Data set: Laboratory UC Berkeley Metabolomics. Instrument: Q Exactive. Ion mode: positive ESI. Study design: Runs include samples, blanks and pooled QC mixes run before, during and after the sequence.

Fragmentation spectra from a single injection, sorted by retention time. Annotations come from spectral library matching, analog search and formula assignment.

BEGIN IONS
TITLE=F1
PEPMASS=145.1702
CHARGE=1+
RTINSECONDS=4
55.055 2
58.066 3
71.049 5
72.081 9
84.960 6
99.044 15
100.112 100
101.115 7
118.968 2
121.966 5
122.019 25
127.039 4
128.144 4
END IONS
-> Fragments: 100.112 C6H14N+, 72.081 C4H10N+. C8H21N2+; most likely C8H20N2 as [M+H]+. No structure assigned. Likely class: Organonitrogen compounds. (p = 0.96)

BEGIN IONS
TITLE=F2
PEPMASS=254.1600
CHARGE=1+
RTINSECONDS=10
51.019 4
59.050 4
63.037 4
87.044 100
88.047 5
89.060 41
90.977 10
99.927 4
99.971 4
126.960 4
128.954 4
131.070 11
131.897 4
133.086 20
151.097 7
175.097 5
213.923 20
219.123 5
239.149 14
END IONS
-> C10H24NO6+; most likely C10H20O6 as [M+NH4]+. No structure assigned. (p = 0.95).
Ranked candidates for C10H20O6 [M+NH4]+: O=CCOCCOCCOCCOCCO (0.30); 1,4,7,10,13-pentaoxacyclopentadecan-2-ol, OC1COCCOCCOCCOCCO1 (0.07); methyl 3-[2-[2-(2-hydroxyethoxy)ethoxy]ethoxy]propanoate, COC(=O)CCOCCOCCOCCO (0.03); not listed (0.60)

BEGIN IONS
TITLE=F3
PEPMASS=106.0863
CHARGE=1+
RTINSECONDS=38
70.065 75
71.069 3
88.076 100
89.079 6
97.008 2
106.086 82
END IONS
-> [M+H]+, C4H11NO2, OCCNCCO, Diethanolamine [level 2]. Compound class: Organic nitrogen compounds > Organonitrogen compounds.

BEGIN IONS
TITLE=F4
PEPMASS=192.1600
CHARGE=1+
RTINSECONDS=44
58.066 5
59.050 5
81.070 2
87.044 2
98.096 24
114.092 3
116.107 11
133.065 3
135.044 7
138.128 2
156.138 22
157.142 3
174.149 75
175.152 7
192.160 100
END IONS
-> Main product ions: 174.149 C9H20NO2+, 156.138 C9H18NO+, 116.107 C6H14NO+, 98.096 C6H12N+. [M+H]+ of Triisopropanolamine (C9H21NO3); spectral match. CC(O)CN(CC(C)O)CC(C)O

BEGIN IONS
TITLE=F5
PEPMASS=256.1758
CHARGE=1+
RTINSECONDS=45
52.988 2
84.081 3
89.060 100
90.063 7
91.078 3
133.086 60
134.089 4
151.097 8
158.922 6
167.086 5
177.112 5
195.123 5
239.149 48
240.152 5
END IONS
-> C10H22O6, seen as [M+NH4]+; assigned to pentaethylene glycol, OCCOCCOCCOCCOCCO. Likely class: Organooxygen compounds. (p = 0.90).
Ranked candidates for C10H22O6 [M+NH4]+: pentaethylene glycol, OCCOCCOCCOCCOCCO (0.90); not listed (0.10)

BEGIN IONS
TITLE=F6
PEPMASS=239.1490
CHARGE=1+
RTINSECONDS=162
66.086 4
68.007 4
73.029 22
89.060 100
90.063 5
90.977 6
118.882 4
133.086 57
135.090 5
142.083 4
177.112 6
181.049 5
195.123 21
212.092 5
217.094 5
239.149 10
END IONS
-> Fragments: 195.123 C8H19O5+, 177.112 C8H17O4+, 133.086 C6H13O3+, 89.060 C4H9O2+, 73.029 C3H5O2+. Composition C10H23O6+; not identified further. Likely class: Organooxygen compounds. Possibly formed in the source. (p = 1.00)

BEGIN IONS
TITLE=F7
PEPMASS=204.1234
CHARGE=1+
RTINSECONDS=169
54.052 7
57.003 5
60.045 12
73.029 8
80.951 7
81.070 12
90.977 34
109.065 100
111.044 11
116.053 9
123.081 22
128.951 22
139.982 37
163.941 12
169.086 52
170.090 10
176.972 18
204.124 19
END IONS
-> C9H18NO4+; most likely C9H14O4 as [M+NH4]+. No structure assigned. (p = 0.95).
Ranked candidates for C9H14O4 [M+NH4]+: 1,1-Cyclopentanediacetic acid, O=C(O)CC1(CC(=O)O)CCCC1 (0.35); not listed (0.65)

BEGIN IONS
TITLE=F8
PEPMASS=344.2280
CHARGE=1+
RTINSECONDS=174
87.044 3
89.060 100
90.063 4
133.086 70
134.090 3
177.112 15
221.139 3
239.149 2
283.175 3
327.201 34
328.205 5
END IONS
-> Fragments: 327.201 C14H31O8+, 177.112 C8H17O4+, 133.086 C6H13O3+, 89.060 C4H9O2+. C14H30O8, seen as [M+NH4]+; assigned to heptaethylene glycol, OCCOCCOCCOCCOCCOCCOCCO. Likely class: Organooxygen compounds. (p = 0.96).
Ranked candidates for C14H30O8 [M+NH4]+: heptaethylene glycol, OCCOCCOCCOCCOCCOCCOCCO (0.96); not listed (0.04)

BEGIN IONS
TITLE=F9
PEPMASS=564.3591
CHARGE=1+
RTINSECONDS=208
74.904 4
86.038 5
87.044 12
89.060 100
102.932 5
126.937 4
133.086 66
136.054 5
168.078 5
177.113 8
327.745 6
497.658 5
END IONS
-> C24H50O13, seen as [M+NH4]+; assigned to dodecaethylene glycol, OCCOCCOCCOCCOCCOCCOCCOCCOCCOCCOCCOCCO. Likely class: Organooxygen compounds. (p = 0.95).
Ranked candidates for C24H50O13 [M+NH4]+: dodecaethylene glycol, OCCOCCOCCOCCOCCOCCOCCOCCOCCOCCOCCOCCO (0.95); not listed (0.05)

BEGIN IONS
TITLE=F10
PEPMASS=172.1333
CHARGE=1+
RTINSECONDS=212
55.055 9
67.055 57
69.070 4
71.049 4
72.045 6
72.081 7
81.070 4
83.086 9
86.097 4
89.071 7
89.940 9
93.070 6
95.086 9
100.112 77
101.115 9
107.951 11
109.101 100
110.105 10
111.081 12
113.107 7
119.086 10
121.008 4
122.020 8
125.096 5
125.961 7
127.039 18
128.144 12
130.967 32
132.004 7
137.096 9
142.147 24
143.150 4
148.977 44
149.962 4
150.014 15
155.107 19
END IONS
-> Composition C9H18NO2+; not identified further. (p = 1.00)

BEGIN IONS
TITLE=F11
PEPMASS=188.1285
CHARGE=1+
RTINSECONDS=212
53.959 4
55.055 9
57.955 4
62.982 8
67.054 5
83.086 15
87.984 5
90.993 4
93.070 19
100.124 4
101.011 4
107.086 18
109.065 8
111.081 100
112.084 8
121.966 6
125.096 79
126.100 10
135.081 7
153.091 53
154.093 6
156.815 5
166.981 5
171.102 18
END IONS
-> Fragment formulas: 153.091 C9H13O2+, 125.096 C8H13O+, 111.081 C7H11O+, 93.070 C7H9+. Composition C9H18NO3+; not identified further. Likely class: Lactones. (p = 1.00)

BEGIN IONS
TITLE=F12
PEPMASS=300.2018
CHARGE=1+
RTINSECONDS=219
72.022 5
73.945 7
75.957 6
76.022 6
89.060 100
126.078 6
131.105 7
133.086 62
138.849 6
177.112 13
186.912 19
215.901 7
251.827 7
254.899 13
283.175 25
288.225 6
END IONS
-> Assigned ions: 283.175 C12H27O7+, 133.086 C6H13O3+, 89.060 C4H9O2+. C12H26O7, seen as [M+NH4]+; assigned to Hexaethylene glycol, OCCOCCOCCOCCOCCOCCO. Likely class: Organooxygen compounds. (p = 0.93).
Ranked candidates for C12H26O7 [M+NH4]+: Hexaethylene glycol, OCCOCCOCCOCCOCCOCCO (0.93); not listed (0.07)

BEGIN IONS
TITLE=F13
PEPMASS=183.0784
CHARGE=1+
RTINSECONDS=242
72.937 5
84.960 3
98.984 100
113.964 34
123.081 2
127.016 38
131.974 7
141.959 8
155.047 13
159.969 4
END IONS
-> C6H15O4P, seen as [M+H]+; assigned to Triethyl phosphate, CCOP(=O)(OCC)OCC. Likely class: Organic phosphoric acids and derivatives. (p = 0.97).
Ranked candidates for C6H15O4P [M+H]+: Triethyl phosphate, CCOP(=O)(OCC)OCC (0.97); not listed (0.03)

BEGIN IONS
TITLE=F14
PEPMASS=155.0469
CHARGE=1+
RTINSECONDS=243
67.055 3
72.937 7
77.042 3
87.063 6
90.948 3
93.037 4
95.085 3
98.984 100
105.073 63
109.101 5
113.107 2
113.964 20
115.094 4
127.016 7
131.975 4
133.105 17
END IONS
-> Composition C4H12O4P+; not identified further. Likely class: Organic phosphoric acids and derivatives. Possibly formed in the source. (p = 0.97)

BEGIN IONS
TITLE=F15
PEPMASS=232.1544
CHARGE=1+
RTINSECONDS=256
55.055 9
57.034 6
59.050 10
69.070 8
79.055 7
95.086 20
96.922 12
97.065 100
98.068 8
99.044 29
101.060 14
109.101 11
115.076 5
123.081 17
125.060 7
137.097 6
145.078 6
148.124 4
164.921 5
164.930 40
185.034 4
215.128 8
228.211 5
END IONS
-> Fragments: 99.044 C5H7O2+, 97.065 C6H9O+. C11H22NO4+; most likely C11H18O4 as [M+NH4]+. No structure assigned. (p = 0.93)

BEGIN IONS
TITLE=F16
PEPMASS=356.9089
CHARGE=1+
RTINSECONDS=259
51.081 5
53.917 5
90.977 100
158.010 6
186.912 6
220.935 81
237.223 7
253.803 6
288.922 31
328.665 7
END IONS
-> No confident match or formula.

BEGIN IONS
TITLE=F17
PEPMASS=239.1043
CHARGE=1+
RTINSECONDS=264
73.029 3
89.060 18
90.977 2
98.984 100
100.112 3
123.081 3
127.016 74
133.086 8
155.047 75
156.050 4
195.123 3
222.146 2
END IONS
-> C9H20O5P+; most likely C9H19O5P as [M+H]+. No structure assigned. Likely class: Organic phosphoric acids and derivatives. (p = 0.97).
Ranked candidates for C9H19O5P [M+H]+: CCOP(=O)(OCC)OCC=C(C)CO (in silico) (0.13); not listed (0.87)

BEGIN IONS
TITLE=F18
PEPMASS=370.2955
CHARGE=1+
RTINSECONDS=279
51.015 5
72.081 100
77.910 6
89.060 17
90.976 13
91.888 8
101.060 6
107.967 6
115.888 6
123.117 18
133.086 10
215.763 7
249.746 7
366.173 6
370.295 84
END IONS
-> Fragments: 123.117 C9H15+, 101.060 C5H9O2+, 72.081 C4H10N+. Composition C21H40NO4+; not identified further. Likely class: Fatty Acyls. (p = 0.99)
